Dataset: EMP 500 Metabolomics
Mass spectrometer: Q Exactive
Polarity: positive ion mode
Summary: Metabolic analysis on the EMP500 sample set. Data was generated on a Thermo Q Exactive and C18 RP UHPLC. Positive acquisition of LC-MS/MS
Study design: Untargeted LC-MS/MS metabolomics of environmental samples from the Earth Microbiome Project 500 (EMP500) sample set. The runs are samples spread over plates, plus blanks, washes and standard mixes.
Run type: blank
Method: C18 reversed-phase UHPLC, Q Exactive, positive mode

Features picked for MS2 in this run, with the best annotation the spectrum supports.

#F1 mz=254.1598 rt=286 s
msms = {59.0497: 28, 73.0288: (88, "C3H5O2+"), 80.9480: 184, 82.9452: 55, 87.0442: (999, "C4H7O2+"), 89.0599: (55, "C4H9O2+"), 131.0703: (147, "C6H11O3+"), 151.0972: 22, 195.1389: 21, 219.1230: (108, "C10H19O5+")}
Call: C10H24NO6+; most likely C10H20O6 as [M+NH4]+. No structure assigned. (p = 0.96).
Structure candidates for C10H20O6 [M+NH4]+, most likely first: O=CCOCCOCCOCCOCCO: 0.07; 2-[2-[2-(2-hydroxyethoxy)ethoxy]ethoxy]ethyl acetate, CC(=O)OCCOCCOCCOCCO (in silico): 0.03; none of these: 0.90

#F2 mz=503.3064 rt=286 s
msms = {71.0859: 88, 73.0288: 93, 80.9480: 118, 85.1016: 30, 87.0442: (90, "C4H7O2+"), 89.0598: (999, "C4H9O2+"), 121.0650: 87, 133.0860: 532, 165.0914: 77, 177.1123: (97, "C8H17O4+"), 291.2312: 67, 359.2080: 66, 447.3492: 33, 485.3455: 24}
Call: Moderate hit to undecaethylene glycol, OCCOCCOCCOCCOCCOCCOCCOCCOCCOCCOCCO; C22H46O12 as [M+H]+. The formula is firmer than the structure. Belongs to Organic oxygen compounds / Organooxygen compounds.

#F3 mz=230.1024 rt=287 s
msms = {56.0500: (51, "C3H6N+"), 57.0340: (39, "C3H5O+"), 69.0339: (87, "C4H5O+"), 98.0602: (78, "C5H8NO+"), 99.0442: (60, "C5H7O2+"), 104.0706: (520, "C4H10NO2+"), 126.0551: (143, "C6H8NO2+"), 132.0657: (130, "C5H10NO3+"), 144.0658: 18, 148.0871: 83, 165.9628: 37, 182.0818: (30, "C9H12NO3+"), 184.0964: (74, "C9H14NO3+"), 189.1139: 29, 200.0919: (112, "C9H14NO4+"), 202.1070: (99, "C9H16NO4+"), 212.0919: (299, "C10H14NO4+"), 230.1027: (999, "C10H16NO5+ (precursor)")}
Call: The ion is C10H16NO5+. (p = 0.99)

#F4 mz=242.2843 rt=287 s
msms = {57.0703: (308, "C4H9+"), 60.0449: 21, 71.0858: (211, "C5H11+"), 73.0286: 22, 80.9480: 98, 85.1013: (163, "C6H13+"), 89.0596: 23, 95.0492: 18, 111.0439: 45, 116.0709: 246, 126.0548: 23, 143.1559: 21, 153.0544: 23, 159.9688: 21, 174.0757: 30, 184.8893: 21, 195.1238: 21, 242.2843: (999, "C16H36N+ (precursor)")}
Call: The ion is C16H36N+. Likely class: Organonitrogen compounds. (p = 0.98)

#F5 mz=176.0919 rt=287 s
msms = {56.0500: (98, "C3H6N+"), 57.0341: 36, 59.0496: (69, "C3H7O+"), 87.0441: (897, "C4H7O2+"), 88.0476: 107, 89.0599: (67, "C4H9O2+"), 94.9000: 75, 104.0706: (362, "C4H10NO2+"), 116.9722: 31, 118.0861: (126, "C5H12NO2+"), 128.0707: (219, "C6H10NO2+"), 135.9262: 177, 148.0968: (999, "C6H14NO3+"), 151.9398: 29, 153.9370: 660, 158.0814: (426, "C7H12NO3+"), 171.9476: 32, 176.0937: (279, "C7H14NO4+ (precursor)")}
Call: The ion is C7H14NO4+. (p = 0.95)

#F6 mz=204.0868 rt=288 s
msms = {60.0448: (406, "C2H6NO+"), 68.0499: (213, "C4H6N+"), 84.0445: (183, "C4H6NO+"), 85.0285: (88, "C4H5O2+"), 96.0444: (715, "C5H6NO+"), 97.0285: (599, "C5H5O2+"), 110.0601: (163, "C6H8NO+"), 113.9638: 176, 114.0551: (999, "C5H8NO2+"), 126.0550: (518, "C6H8NO2+"), 127.0390: (71, "C6H7O3+"), 131.9746: 101, 138.0549: (204, "C7H8NO2+"), 144.0656: (75, "C6H10NO3+"), 156.0655: (101, "C7H10NO3+"), 168.0656: (239, "C8H10NO3+"), 186.0762: (114, "C8H12NO4+"), 204.0869: (799, "C8H14NO5+ (precursor)")}
Call: Level 3: related to the [M+H-H2O]+ ion of Glucosamine, NC1C(O)OC(CO)C(O)C1O, with +C2H2O (+42.0106 Da). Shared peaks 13, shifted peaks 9. That gives C8H14NO5+. The link is tentative.

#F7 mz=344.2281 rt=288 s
msms = {87.0443: 34, 89.0598: (999, "C4H9O2+"), 133.0860: 645, 177.1123: (150, "C8H17O4+"), 221.1389: 32, 239.1497: 29, 327.2014: (274, "C14H31O8+")}
Call: heptaethylene glycol, OCCOCCOCCOCCOCCOCCOCCO; C14H30O8, [M+NH4]+. No standard was run. Likely class: Organooxygen compounds. (p = 0.96).
Structure candidates for C14H30O8 [M+NH4]+, most likely first: heptaethylene glycol, OCCOCCOCCOCCOCCOCCOCCO: 0.96; none of these: 0.04

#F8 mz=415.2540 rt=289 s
msms = {73.0286: 82, 87.0441: (58, "C4H7O2+"), 89.0598: (999, "C4H9O2+"), 90.0631: 23, 133.0859: 561, 177.1122: (114, "C8H17O4+"), 371.2278: (28, "C16H35O9+")}
Call: Level 3: C18H38O10 | [M+H]+ | Nonaethylene glycol or isomer | OCCOCCOCCOCCOCCOCCOCCOCCOCCO
